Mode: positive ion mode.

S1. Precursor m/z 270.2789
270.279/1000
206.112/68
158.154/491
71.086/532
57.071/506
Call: C17H36NO+; most likely C17H35NO as [M+H]+. No structure assigned. Confidence 0.97. RT 858 s.
Peak formulas, by exact mass: 270.279 precursor; 158.154 C9H20NO+; 71.086 C5H11+; 57.071 C4H9+
Candidates for C17H35NO [M+H]+, with the chance of each: 15% N,N-bis(2-ethylhexyl)formamide, CCCCC(CC)CN(C=O)CC(CC)CCCC; 6% N,N-dioctylformamide, CCCCCCCCN(C=O)CCCCCCCC; 4% N-octylnonanamide, CCCCCCCCNC(=O)CCCCCCCC; 75% not listed

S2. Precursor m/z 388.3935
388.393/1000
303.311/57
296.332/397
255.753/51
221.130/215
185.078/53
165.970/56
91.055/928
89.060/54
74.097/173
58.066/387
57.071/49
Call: N-Benzyldimethylstearyl ammonium, CCCCCCCCCCCCCCCCCC[N+](C)(C)Cc1ccccc1 or a close isomer (C27H50N, [M]+). Confidence 0.94. RT 867 s.
Peak formulas, by exact mass: 388.393 precursor; 296.332 C20H42N+; 91.055 C7H7+; 74.097 C4H12N+; 58.066 C3H8N+; 57.071 C4H9+
Candidates for C27H50N [M]+, with the chance of each: 94% N-Benzyldimethylstearyl ammonium, CCCCCCCCCCCCCCCCCC[N+](C)(C)Cc1ccccc1; 6% not listed

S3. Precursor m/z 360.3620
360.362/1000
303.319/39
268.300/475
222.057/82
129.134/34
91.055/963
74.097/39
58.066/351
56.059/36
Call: The ion is C25H46N+. Likely class: Benzene and substituted derivatives. Confidence 1.00. RT 868 s.
Peak formulas, by exact mass: 360.362 precursor; 268.300 C18H38N+; 91.055 C7H7+; 74.097 C4H12N+; 58.066 C3H8N+

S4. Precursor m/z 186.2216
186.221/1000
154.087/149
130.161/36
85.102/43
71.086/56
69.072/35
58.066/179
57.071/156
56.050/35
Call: The ion is C12H28N+. Likely class: Organonitrogen compounds. Confidence 1.00. RT 875 s.
Peak formulas, by exact mass: 186.221 precursor; 85.102 C6H13+; 71.086 C5H11+; 58.066 C3H8N+; 57.071 C4H9+

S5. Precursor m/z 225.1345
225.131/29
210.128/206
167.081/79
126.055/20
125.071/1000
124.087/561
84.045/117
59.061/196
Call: The ion is C10H17N4O2+. This ion alone may not settle the call. Confidence 0.92. RT 878 s.
Peak formulas, by exact mass: 167.081 C8H11N2O2+; 125.071 C6H9N2O+; 124.087 C6H10N3+; 84.045 C4H6NO+; 59.061 C2H7N2+

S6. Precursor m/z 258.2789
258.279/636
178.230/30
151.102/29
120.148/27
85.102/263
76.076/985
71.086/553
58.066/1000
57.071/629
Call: C16H36NO+; most likely C16H35NO as [M+H]+. No structure assigned. Confidence 0.99. RT 879 s.
Peak formulas, by exact mass: 258.279 precursor; 85.102 C6H13+; 76.076 C3H10NO+; 71.086 C5H11+; 58.066 C3H8N+; 57.071 C4H9+

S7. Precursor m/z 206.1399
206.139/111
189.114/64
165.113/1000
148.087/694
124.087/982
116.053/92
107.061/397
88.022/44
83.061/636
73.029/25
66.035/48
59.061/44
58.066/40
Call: The ion is C10H16N5+. Confidence 1.00. RT 881 s.
Peak formulas, by exact mass: 206.139 precursor; 189.114 C10H13N4+; 165.113 C8H13N4+; 148.087 C8H10N3+; 124.087 C6H10N3+; 107.061 C6H7N2+; 83.061 C4H7N2+; 66.035 C4H4N+; 59.061 C2H7N2+

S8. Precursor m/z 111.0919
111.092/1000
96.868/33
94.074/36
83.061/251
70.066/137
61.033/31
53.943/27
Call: The ion is C6H11N2+. Confidence 0.98. RT 881 s.
Peak formulas, by exact mass: 111.092 precursor; 83.061 C4H7N2+; 70.066 C4H8N+

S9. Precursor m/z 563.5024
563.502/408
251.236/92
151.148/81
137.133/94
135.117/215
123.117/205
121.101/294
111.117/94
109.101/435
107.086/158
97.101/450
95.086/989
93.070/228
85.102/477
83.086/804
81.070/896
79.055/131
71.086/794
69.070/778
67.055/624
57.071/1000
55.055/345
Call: The ion is C36H67O4+. Likely class: Glycerolipids. Confidence 0.99. RT 882 s.
Peak formulas, by exact mass: 563.502 precursor; 151.148 C11H19+; 137.133 C10H17+; 135.117 C10H15+; 123.117 C9H15+; 121.101 C9H13+; 111.117 C8H15+; 109.101 C8H13+; 107.086 C8H11+; 97.101 C7H13+; 95.086 C7H11+; 93.070 C7H9+; 85.102 C6H13+; 83.086 C6H11+; 81.070 C6H9+; 79.055 C6H7+; 71.086 C5H11+; 69.070 C5H9+; 67.055 C5H7+; 57.071 C4H9+; 55.055 C4H7+

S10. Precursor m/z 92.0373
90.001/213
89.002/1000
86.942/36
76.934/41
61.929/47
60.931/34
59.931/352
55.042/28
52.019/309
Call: No confident match or formula. RT 889 s.

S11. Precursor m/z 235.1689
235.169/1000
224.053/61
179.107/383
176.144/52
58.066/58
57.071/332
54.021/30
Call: C15H23O2+; most likely C15H22O2 as [M+H]+. No structure assigned. Confidence 0.96. RT 890 s.
Peak formulas, by exact mass: 235.169 precursor; 179.107 C11H15O2+; 57.071 C4H9+
Candidates for C15H22O2 [M+H]+, with the chance of each: 49% 3,5-Ditert-butyl-4-hydroxybenzaldehyde, CC(C)(C)c1cc(C=O)cc(C(C)(C)C)c1O; 7% 3,5-Di-tert-butylsalicylaldehyde, CC(C)(C)c1cc(C=O)c(O)c(C(C)(C)C)c1; 44% not listed

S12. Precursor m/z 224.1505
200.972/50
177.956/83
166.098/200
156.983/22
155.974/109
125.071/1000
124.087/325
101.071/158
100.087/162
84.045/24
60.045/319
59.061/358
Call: The ion is C10H18N5O+. This ion alone may not settle the call. Confidence 0.98. RT 890 s.
Peak formulas, by exact mass: 166.098 C8H12N3O+; 125.071 C6H9N2O+; 124.087 C6H10N3+; 101.071 C4H9N2O+; 100.087 C4H10N3+; 60.045 C2H6NO+; 59.061 C2H7N2+

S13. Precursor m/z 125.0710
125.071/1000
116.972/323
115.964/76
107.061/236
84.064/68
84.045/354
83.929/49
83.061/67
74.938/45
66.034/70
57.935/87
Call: The ion is C6H9N2O+. Confidence 0.99. RT 893 s.
Peak formulas, by exact mass: 125.071 precursor; 107.061 C6H7N2+; 84.045 C4H6NO+; 83.061 C4H7N2+; 66.034 C4H4N+

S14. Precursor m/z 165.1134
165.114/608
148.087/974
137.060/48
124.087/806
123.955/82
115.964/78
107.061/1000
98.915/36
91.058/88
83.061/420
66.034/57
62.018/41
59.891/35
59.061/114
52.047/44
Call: The ion is C8H13N4+. Confidence 1.00. RT 898 s.
Peak formulas, by exact mass: 165.114 precursor; 148.087 C8H10N3+; 124.087 C6H10N3+; 107.061 C6H7N2+; 83.061 C4H7N2+; 66.034 C4H4N+; 59.061 C2H7N2+

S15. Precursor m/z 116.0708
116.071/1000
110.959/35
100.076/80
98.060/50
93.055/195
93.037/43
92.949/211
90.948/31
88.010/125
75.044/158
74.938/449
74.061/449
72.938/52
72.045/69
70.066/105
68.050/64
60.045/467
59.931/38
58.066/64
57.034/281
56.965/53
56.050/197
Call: The ion is C5H10NO2+. Confidence 0.99. RT 908 s.
Peak formulas, by exact mass: 116.071 precursor; 98.060 C5H8NO+; 75.044 C3H7O2+; 74.061 C3H8NO+; 72.045 C3H6NO+; 70.066 C4H8N+; 68.050 C4H6N+; 60.045 C2H6NO+; 58.066 C3H8N+; 57.034 C3H5O+; 56.050 C3H6N+

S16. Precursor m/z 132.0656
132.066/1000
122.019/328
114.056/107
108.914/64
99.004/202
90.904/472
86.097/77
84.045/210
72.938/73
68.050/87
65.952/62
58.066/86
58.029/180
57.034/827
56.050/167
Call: The ion is C5H10NO3+. Confidence 0.99. RT 928 s.
Peak formulas, by exact mass: 132.066 precursor; 114.056 C5H8NO2+; 84.045 C4H6NO+; 68.050 C4H6N+; 58.066 C3H8N+; 58.029 C2H4NO+; 57.034 C3H5O+; 56.050 C3H6N+
Candidates for C5H9NO3 [M+H]+, with the chance of each: 8% [2-(hydroxymethyl)-4,5-dihydro-1,3-oxazol-4-yl]methanol, OCC1=NC(CO)CO1; 8% 2-(hydroxymethyl)-3,4-dihydro-2H-pyrrole-3,4-diol, OCC1N=CC(O)C1O; 3% 5-(hydroxymethyl)-4,6-dihydro-1,3-oxazin-5-ol, OCC1(O)CN=COC1; 81% not listed

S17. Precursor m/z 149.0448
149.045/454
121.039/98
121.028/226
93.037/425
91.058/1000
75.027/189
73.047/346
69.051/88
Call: Unknown. RT 936 s.

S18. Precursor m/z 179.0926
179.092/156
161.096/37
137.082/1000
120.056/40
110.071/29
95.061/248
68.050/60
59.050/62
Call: The ion is C8H11N4O+. Confidence 1.00. RT 967 s.
Peak formulas, by exact mass: 179.092 precursor; 137.082 C6H9N4+; 95.061 C5H7N2+; 68.050 C4H6N+; 59.050 C3H7O+

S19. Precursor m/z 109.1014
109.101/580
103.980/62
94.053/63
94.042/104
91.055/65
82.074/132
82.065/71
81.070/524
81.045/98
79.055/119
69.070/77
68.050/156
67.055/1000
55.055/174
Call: The ion is C8H13+. Confidence 1.00. RT 975 s.
Peak formulas, by exact mass: 109.101 precursor; 81.070 C6H9+; 79.055 C6H7+; 69.070 C5H9+; 67.055 C5H7+; 55.055 C4H7+

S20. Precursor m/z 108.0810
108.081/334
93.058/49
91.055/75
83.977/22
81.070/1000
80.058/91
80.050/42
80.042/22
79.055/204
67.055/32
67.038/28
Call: The ion is C7H10N+. Confidence 0.99. RT 997 s.
Peak formulas, by exact mass: 108.081 precursor; 91.055 C7H7+; 81.070 C6H9+; 80.050 C5H6N+; 79.055 C6H7+

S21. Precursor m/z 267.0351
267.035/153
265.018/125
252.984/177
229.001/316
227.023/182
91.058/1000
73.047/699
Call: Unknown. RT 1000 s.

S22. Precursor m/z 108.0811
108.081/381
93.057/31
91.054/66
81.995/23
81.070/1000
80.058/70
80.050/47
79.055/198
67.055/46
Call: The ion is C7H10N+. Confidence 0.99. RT 1025 s.
Peak formulas, by exact mass: 108.081 precursor; 91.054 C7H7+; 81.070 C6H9+; 80.050 C5H6N+; 79.055 C6H7+; 67.055 C5H7+

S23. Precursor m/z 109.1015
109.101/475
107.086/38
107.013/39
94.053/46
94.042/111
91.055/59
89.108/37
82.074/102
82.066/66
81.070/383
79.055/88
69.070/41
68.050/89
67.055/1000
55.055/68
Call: The ion is C8H13+. Confidence 1.00. RT 1030 s.
Peak formulas, by exact mass: 109.101 precursor; 81.070 C6H9+; 79.055 C6H7+; 69.070 C5H9+; 67.055 C5H7+; 55.055 C4H7+

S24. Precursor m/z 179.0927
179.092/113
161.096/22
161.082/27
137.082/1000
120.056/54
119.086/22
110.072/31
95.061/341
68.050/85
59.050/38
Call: The ion is C8H11N4O+. Confidence 1.00. RT 1065 s.
Peak formulas, by exact mass: 179.092 precursor; 137.082 C6H9N4+; 120.056 C6H6N3+; 95.061 C5H7N2+; 68.050 C4H6N+

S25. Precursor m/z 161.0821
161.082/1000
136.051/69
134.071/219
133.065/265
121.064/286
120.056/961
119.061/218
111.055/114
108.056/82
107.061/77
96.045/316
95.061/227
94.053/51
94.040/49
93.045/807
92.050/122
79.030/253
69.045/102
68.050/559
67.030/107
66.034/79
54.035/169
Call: The ion is C8H9N4+. Confidence 1.00. RT 1071 s.
Peak formulas, by exact mass: 161.082 precursor; 134.071 C7H8N3+; 121.064 C6H7N3+•; 120.056 C6H6N3+; 119.061 C7H7N2+; 108.056 C5H6N3+; 107.061 C6H7N2+; 95.061 C5H7N2+; 94.040 C4H4N3+; 93.045 C5H5N2+; 92.050 C6H6N+; 79.030 C4H3N2+; 69.045 C3H5N2+; 68.050 C4H6N+; 67.030 C3H3N2+; 66.034 C4H4N+; 54.035 C3H4N+

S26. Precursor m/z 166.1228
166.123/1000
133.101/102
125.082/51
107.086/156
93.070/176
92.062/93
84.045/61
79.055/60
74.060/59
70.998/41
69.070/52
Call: The ion is C10H16NO+. Confidence 1.00. RT 1071 s.
Peak formulas, by exact mass: 166.123 precursor; 107.086 C8H11+; 93.070 C7H9+; 92.062 C7H8+•; 84.045 C4H6NO+; 79.055 C6H7+; 74.060 C3H8NO+; 69.070 C5H9+

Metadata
Sample origin: Synechococcus elongatus
MS platform: Q Exactive HF
Preparation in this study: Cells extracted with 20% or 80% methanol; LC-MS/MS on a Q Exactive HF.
Genotype: cutA deletion
Extract: 20% methanol
Strain: PCC 7942
Project: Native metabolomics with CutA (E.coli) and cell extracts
Tags: Native metabolomics, CutA
